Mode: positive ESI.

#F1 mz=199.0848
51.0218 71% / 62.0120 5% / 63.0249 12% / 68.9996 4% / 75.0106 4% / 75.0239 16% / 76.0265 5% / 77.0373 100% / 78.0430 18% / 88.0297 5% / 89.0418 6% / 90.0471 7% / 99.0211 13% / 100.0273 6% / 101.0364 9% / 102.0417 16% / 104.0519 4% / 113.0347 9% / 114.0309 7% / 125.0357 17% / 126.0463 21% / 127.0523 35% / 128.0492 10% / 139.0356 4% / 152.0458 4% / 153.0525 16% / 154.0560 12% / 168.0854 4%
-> C12H11N2O+; most likely C12H10N2O as [M+H]+. No structure assigned. Confidence 0.98. It comes off at 1.0 min.
Peak assignments: 51.0218 C4H3+ (C8H8N2O lost); 77.0373 C6H5+ (C6H6N2O lost); 127.0523 C10H7+ (C2H4N2O lost); 128.0492 C9H6N+ (C3H5NO lost)

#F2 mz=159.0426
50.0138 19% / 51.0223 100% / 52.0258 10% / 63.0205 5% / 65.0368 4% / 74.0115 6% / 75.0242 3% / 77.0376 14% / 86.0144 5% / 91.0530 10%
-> Composition C10H7O2+; not identified further. Confidence 1.00. It comes off at 1.1 min.
Chance of each structure for C10H6O2 [M+H]+: 4-oxo-4-phenylbut-2-ynal, O=CC#CC(=O)c1ccccc1, p=0.06; 1,4-Naphthoquinone, O=C1C=CC(=O)c2ccccc21, p=0.04; something else, p=0.90
Peak assignments: 51.0223 C4H3+ (C6H4O2 lost); 77.0376 C6H5+ (C4H2O2 lost)

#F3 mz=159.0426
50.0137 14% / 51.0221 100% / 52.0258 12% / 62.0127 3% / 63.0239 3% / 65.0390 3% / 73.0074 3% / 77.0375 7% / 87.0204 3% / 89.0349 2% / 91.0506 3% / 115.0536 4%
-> Composition C10H7O2+; not identified further. Confidence 1.00. It comes off at 1.1 min.
Chance of each structure for C10H6O2 [M+H]+: 4-oxo-4-phenylbut-2-ynal, O=CC#CC(=O)c1ccccc1, p=0.06; 1,4-Naphthoquinone, O=C1C=CC(=O)c2ccccc21, p=0.04; something else, p=0.90
Peak assignments: 51.0221 C4H3+ (C6H4O2 lost); 77.0375 C6H5+ (C4H2O2 lost); 115.0536 C9H7+ (CO2 lost)

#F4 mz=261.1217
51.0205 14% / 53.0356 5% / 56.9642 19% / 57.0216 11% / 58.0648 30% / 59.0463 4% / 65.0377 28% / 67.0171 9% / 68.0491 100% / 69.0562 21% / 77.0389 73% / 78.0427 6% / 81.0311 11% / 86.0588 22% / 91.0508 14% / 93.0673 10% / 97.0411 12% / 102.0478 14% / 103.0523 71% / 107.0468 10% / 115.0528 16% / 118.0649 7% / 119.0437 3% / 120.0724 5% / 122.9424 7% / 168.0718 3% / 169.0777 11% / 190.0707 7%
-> C14H17N2O3+; most likely C14H16N2O3 as [M+H]+. No structure assigned. Likely class: Carboxylic acids and derivatives. Confidence 0.96. It comes off at 1.1 min.
Chance of each structure for C14H16N2O3 [M+H]+: cyclo(Phe-4-Hyp), O=C1C(Cc2ccccc2)N=C(O)C2CC(O)CN12, p=0.33; cyclo(-L-Phe-D-6-Hyp), O=C1C(Cc2ccccc2)N=C(O)C2(O)CCCN12, p=0.07; CC12CCC(=O)N1C(Cc1ccccc1)C(=O)N2O, p=0.06; O=C1NC(Cc2ccccc2)C(=O)N2CCC(O)C12, p=0.05; something else, p=0.49
Peak assignments: 58.0648 C3H8N+; 65.0377 C5H5+ (C9H12N2O3 lost); 67.0171 C4H3O+ (C10H14N2O2 lost); 68.0491 C4H6N+ (C10H11NO3 lost); 77.0389 C6H5+ (C8H12N2O3 lost); 86.0588 C4H8NO+ (C10H9NO2 lost); 91.0508 C2H7N2O2+ (C12H10O lost); 103.0523 C8H7+ (C6H10N2O3 lost); 115.0528 C9H7+ (C5H10N2O3 lost); 118.0649 C8H8N+ (C6H9NO3 lost)

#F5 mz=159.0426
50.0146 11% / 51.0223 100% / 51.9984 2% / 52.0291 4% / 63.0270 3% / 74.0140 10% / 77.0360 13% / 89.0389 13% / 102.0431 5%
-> Composition C10H7O2+; not identified further. Confidence 1.00. It comes off at 1.1 min.
Chance of each structure for C10H6O2 [M+H]+: 4-oxo-4-phenylbut-2-ynal, O=CC#CC(=O)c1ccccc1, p=0.06; 1,4-Naphthoquinone, O=C1C=CC(=O)c2ccccc21, p=0.04; something else, p=0.90
Peak assignments: 51.0223 C4H3+ (C6H4O2 lost); 89.0389 C7H5+ (C3H2O2 lost)

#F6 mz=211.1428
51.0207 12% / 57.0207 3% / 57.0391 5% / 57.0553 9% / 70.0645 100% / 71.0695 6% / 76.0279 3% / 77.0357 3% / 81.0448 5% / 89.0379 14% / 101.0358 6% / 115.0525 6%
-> C11H19N2O2+; most likely C11H18N2O2 as [M+H]+. No structure assigned. Likely class: Carboxylic acids and derivatives. Confidence 0.91. It comes off at 1.1 min.
Chance of each structure for C11H18N2O2 [M+H]+: Cyclo(proline-leucine), CC(C)CC1NC(=O)C2CCCN2C1=O, p=0.48; something else, p=0.52
Peak assignments: 70.0645 C4H8N+ (C7H11NO2 lost); 81.0448 C4H5N2+ (C7H14O2 lost); 89.0379 C7H5+ (C4H14N2O2 lost); 101.0358 C3H5N2O2+ (C8H14 lost); 115.0525 C9H7+ (C2H12N2O2 lost)

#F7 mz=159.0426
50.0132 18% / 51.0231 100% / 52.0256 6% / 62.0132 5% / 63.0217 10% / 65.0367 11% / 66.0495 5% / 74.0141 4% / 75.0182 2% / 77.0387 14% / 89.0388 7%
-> Composition C10H7O2+; not identified further. Confidence 1.00. It comes off at 1.2 min.
Chance of each structure for C10H6O2 [M+H]+: 4-oxo-4-phenylbut-2-ynal, O=CC#CC(=O)c1ccccc1, p=0.06; 1,4-Naphthoquinone, O=C1C=CC(=O)c2ccccc21, p=0.04; something else, p=0.90
Peak assignments: 51.0231 C4H3+ (C6H4O2 lost); 63.0217 C5H3+ (C5H4O2 lost); 77.0387 C6H5+ (C4H2O2 lost); 89.0388 C7H5+ (C3H2O2 lost)

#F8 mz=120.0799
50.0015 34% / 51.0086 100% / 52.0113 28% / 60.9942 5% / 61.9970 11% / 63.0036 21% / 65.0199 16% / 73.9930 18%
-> Composition C8H10N+; not identified further. Confidence 0.99. It comes off at 1.2 min.
Peak assignments: 50.0015 C3N+ (C5H10 lost)

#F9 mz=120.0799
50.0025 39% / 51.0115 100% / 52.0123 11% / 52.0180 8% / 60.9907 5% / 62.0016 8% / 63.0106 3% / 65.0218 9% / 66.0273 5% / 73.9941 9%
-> Composition C8H10N+; not identified further. Confidence 0.99. It comes off at 1.3 min.
Peak assignments: 50.0025 C3N+ (C5H10 lost); 52.0180 C3H2N+ (C5H8 lost); 62.0016 C4N+ (C4H10 lost)

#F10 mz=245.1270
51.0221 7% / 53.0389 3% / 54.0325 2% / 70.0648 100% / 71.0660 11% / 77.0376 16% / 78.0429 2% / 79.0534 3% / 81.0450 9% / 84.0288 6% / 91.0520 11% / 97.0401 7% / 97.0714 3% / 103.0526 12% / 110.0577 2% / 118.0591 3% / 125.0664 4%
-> Composition C14H17N2O2+; not identified further. Confidence 1.00. It comes off at 1.3 min.
Peak assignments: 51.0221 C4H3+ (C10H14N2O2 lost); 70.0648 C4H8N+ (C10H9NO2 lost); 77.0376 C6H5+ (C8H12N2O2 lost); 81.0450 C4H5N2+ (C10H12O2 lost); 97.0401 C4H5N2O+ (C10H12O lost); 103.0526 C8H7+ (C6H10N2O2 lost)

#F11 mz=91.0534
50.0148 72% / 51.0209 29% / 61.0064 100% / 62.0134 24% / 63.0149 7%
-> Best ion formula, uncertain: C7H7+. May be an in-source fragment. Confidence 0.83. It comes off at 1.3 min.

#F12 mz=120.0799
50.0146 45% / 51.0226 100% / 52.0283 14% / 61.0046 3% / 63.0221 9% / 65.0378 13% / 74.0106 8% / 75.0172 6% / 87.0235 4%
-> Composition C8H10N+; not identified further. Confidence 1.00. It comes off at 1.3 min.
Peak assignments: 51.0226 C4H3+ (C4H7N lost); 63.0221 C5H3+ (C3H7N lost); 65.0378 C5H5+ (C3H5N lost)

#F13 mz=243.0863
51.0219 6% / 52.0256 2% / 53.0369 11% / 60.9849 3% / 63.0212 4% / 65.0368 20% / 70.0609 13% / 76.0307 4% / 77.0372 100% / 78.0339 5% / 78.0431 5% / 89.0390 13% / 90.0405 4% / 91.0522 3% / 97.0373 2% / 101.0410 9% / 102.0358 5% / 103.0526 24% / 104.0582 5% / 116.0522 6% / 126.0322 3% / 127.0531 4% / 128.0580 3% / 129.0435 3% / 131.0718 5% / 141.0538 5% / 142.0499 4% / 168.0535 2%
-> C12H10N4O2, [M+H]+: lumichrome or an isomer (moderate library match). Cc1cc2nc3nc(O)nc(O)c3nc2cc1C. It comes off at 1.3 min.
Peak assignments: 51.0219 C4H3+ (C8H8N4O2 lost); 63.0212 C5H3+ (C7H8N4O2 lost); 65.0368 C5H5+ (C7H6N4O2 lost); 77.0372 C6H5+ (C6H6N4O2 lost); 89.0390 C7H5+ (C5H6N4O2 lost); 103.0526 C8H7+ (C4H4N4O2 lost); 129.0435 C8H5N2+ (C4H6N2O2 lost)

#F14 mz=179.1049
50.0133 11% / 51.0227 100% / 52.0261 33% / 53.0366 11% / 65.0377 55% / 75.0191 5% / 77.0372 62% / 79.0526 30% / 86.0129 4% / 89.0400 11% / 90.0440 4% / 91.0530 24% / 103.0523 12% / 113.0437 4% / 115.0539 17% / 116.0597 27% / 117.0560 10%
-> Composition C11H15O2+; not identified further. Confidence 0.99. It comes off at 1.4 min.
Peak assignments: 51.0227 C4H3+ (C7H12O2 lost); 65.0377 C5H5+ (C6H10O2 lost); 77.0372 C6H5+ (C5H10O2 lost); 79.0526 C6H7+ (C5H8O2 lost); 91.0530 C7H7+ (C4H8O2 lost); 103.0523 C8H7+ (C3H8O2 lost); 115.0539 C9H7+ (C2H8O2 lost)

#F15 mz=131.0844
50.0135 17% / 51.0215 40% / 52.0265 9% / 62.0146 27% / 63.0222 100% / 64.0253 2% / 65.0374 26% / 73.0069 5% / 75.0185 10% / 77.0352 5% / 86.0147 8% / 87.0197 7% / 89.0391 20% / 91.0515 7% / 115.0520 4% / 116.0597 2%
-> Best ion formula, uncertain: C10H11+. Confidence 0.85. It comes off at 1.4 min.
Peak assignments: 51.0215 C4H3+ (C6H8 lost); 63.0222 C5H3+ (C5H8 lost); 65.0374 C5H5+ (C5H6 lost); 89.0391 C7H5+ (C3H6 lost)

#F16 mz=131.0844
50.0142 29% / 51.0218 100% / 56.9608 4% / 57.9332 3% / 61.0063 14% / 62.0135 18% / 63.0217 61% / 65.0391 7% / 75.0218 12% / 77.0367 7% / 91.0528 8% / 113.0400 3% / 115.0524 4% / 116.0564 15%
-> Best ion formula, uncertain: C10H11+. Confidence 0.85. It comes off at 1.4 min.
Peak assignments: 51.0218 C4H3+ (C6H8 lost); 63.0217 C5H3+ (C5H8 lost); 65.0391 C5H5+ (C5H6 lost); 77.0367 C6H5+ (C4H6 lost); 91.0528 C7H7+ (C3H4 lost)

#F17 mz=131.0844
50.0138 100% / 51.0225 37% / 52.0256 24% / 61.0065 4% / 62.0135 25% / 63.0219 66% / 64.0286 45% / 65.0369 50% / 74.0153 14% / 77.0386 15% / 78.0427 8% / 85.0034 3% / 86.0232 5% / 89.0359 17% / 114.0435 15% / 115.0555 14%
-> Best ion formula, uncertain: C10H11+. Confidence 0.85. It comes off at 1.4 min.
Peak assignments: 51.0225 C4H3+ (C6H8 lost); 63.0219 C5H3+ (C5H8 lost); 65.0369 C5H5+ (C5H6 lost); 77.0386 C6H5+ (C4H6 lost)

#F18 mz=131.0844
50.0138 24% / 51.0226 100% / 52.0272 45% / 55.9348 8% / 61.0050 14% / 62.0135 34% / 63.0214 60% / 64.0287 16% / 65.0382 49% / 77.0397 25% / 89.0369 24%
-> Best ion formula, uncertain: C10H11+. Confidence 0.85. It comes off at 1.5 min.
Peak assignments: 51.0226 C4H3+ (C6H8 lost); 63.0214 C5H3+ (C5H8 lost); 65.0382 C5H5+ (C5H6 lost); 77.0397 C6H5+ (C4H6 lost); 89.0369 C7H5+ (C3H6 lost)

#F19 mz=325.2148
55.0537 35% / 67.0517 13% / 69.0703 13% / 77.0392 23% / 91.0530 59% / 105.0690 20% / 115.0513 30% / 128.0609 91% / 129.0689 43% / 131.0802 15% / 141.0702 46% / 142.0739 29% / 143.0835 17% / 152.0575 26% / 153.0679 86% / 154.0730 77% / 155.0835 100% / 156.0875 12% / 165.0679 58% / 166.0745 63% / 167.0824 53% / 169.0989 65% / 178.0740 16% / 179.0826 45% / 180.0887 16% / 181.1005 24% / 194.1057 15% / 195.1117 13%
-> Composition C22H29O2+; not identified further. Confidence 0.93. It comes off at 1.6 min.
Peak assignments: 55.0537 C4H7+; 69.0703 C5H9+; 77.0392 C6H5+; 91.0530 C7H7+; 105.0690 C8H9+; 129.0689 C10H9+ (C12H20O2 lost); 141.0702 C11H9+ (C11H20O2 lost); 143.0835 C11H11+ (C11H18O2 lost); 153.0679 C12H9+ (C10H20O2 lost); 155.0835 C12H11+ (C10H18O2 lost); 165.0679 C13H9+ (C9H20O2 lost); 169.0989 C13H13+ (C9H16O2 lost); 181.1005 C14H13+ (C8H16O2 lost)

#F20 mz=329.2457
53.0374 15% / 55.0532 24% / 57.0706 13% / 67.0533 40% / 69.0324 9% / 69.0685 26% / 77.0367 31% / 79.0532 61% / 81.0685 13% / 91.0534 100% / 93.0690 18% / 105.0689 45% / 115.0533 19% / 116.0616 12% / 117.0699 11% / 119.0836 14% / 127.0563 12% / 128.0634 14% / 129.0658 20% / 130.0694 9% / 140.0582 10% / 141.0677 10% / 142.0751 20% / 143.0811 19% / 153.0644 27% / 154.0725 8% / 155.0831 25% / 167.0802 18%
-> Composition C22H33O2+; not identified further. Confidence 1.00. It comes off at 1.6 min.
Peak assignments: 53.0374 C4H5+; 55.0532 C4H7+; 57.0706 C4H9+; 67.0533 C5H7+; 69.0324 C4H5O+; 69.0685 C5H9+; 77.0367 C6H5+; 79.0532 C6H7+; 81.0685 C6H9+; 91.0534 C7H7+; 93.0690 C7H9+; 105.0689 C8H9+; 115.0533 C9H7+; 117.0699 C9H9+; 119.0836 C9H11+

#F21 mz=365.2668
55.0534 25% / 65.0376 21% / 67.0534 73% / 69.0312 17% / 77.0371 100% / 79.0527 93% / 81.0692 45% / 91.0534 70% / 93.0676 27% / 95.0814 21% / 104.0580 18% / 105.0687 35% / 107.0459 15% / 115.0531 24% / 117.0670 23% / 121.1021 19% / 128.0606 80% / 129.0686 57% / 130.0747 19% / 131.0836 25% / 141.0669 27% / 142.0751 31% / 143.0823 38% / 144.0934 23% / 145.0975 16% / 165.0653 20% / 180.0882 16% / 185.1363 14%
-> C22H37O4+; most likely C22H36O4 as [M+H]+. No structure assigned. Confidence 0.93. It comes off at 1.6 min.
Peak assignments: 55.0534 C4H7+; 65.0376 C5H5+; 67.0534 C5H7+; 77.0371 C6H5+; 79.0527 C6H7+; 81.0692 C6H9+; 91.0534 C7H7+; 105.0687 C8H9+; 115.0531 C9H7+; 121.1021 C9H13+; 129.0686 C10H9+; 131.0836 C10H11+

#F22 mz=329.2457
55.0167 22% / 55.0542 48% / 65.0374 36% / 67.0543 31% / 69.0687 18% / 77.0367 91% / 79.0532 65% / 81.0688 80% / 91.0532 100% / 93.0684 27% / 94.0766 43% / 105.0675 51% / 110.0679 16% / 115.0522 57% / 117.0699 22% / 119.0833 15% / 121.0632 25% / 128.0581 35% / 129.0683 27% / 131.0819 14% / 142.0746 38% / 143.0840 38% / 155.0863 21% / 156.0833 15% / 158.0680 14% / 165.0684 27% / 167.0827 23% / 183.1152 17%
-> Composition C22H33O2+; not identified further. Confidence 1.00. It comes off at 1.6 min.
Peak assignments: 55.0167 C3H3O+; 55.0542 C4H7+; 65.0374 C5H5+; 67.0543 C5H7+; 69.0687 C5H9+; 77.0367 C6H5+; 79.0532 C6H7+; 81.0688 C6H9+; 91.0532 C7H7+; 93.0684 C7H9+; 117.0699 C9H9+; 121.0632 C8H9O+; 129.0683 C10H9+; 143.0840 C11H11+ (C11H22O2 lost); 155.0863 C12H11+ (C10H22O2 lost); 165.0684 C13H9+ (C9H24O2 lost); 183.1152 C14H15+ (C8H18O2 lost)

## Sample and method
Sample origin: Antarctic bacteria
Instrument: Agilent QTOF
This injection: medium: CGA
Project: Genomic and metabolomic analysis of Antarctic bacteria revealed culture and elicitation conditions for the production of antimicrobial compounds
Tags: Metabolome, Antarctic, Bacteria
Repository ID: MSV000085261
